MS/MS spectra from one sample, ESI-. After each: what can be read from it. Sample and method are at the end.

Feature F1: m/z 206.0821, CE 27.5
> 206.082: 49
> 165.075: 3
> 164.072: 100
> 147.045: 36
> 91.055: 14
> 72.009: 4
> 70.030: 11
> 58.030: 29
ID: Level 2: N-acetylphenylalanine | C11H13NO3 | [M-H]- | c1ccccc1CC(NC(C)=O)C(=O)O. Compound class: Carboxylic acids and derivatives.
Peaks: 58.030: C2H4NO-; 70.030: C3H4NO-; 72.009: C2H2NO2-; 91.055: C7H7- (piece *Cc1ccccc1); 147.045: C9H7O2- (piece *C(Cc1ccccc1)C(=O)O); 164.072: C9H10NO2- (C2H2O lost); 206.082: precursor

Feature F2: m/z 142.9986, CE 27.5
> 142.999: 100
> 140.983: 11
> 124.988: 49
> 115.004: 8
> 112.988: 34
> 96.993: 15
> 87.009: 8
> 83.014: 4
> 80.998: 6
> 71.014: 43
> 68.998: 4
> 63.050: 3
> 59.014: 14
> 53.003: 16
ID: Composition C5H3O5-; not identified further.
Peaks: 53.003: C3HO- (C2H2O4 lost); 59.014: C2H3O2- (C3O3 lost); 68.998: C3HO2- (C2H2O3 lost); 71.014: C3H3O2- (C2O3 lost); 80.998: C4HO2- (CH2O3 lost); 87.009: C3H3O3- (C2O2 lost); 96.993: C4HO3- (CH2O2 lost); 112.988: C4HO4- (CH2O lost); 115.004: C4H3O4- (CO lost); 142.999: precursor

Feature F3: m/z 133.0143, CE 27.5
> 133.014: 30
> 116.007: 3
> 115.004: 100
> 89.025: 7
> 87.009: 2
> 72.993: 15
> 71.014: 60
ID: [M-H]-, C4H6O5, O=C(O)CC(O)C(=O)O, Malic acid [level 2]. Compound class: Organic acids and derivatives / Hydroxy acids and derivatives.
Peaks: 71.014: C3H3O2- (CH2O3 lost); 72.993: C2HO3- (C2H4O2 lost); 87.009: C3H3O3- (CH2O2 lost); 89.025: C3H5O3- (CO2 lost); 115.004: C4H3O4- (H2O lost); 133.014: precursor

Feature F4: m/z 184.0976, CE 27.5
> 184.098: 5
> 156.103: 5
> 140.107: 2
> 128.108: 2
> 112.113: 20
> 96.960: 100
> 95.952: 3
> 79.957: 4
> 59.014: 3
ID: No annotation.

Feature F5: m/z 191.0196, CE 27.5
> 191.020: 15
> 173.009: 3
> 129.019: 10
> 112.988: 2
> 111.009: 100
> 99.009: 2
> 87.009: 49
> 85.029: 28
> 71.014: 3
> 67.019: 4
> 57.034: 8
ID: [M-H]- of Citric acid (C6H8O7); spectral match. O=C(O)CC(O)(CC(=O)O)C(=O)O. Belongs to Organic acids and derivatives > Carboxylic acids and derivatives.
Peaks: 57.034: C3H5O-; 67.019: C4H3O-; 85.029: C4H5O2-; 87.009: C3H3O3-; 111.009: C5H3O3- (CH4O4 lost); 129.019: C5H5O4- (CH2O3 lost); 173.009: C6H5O6- (H2O lost); 191.020: precursor

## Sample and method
Source given for the study: Erythrina variegata
MS platform: Q Exactive
Study: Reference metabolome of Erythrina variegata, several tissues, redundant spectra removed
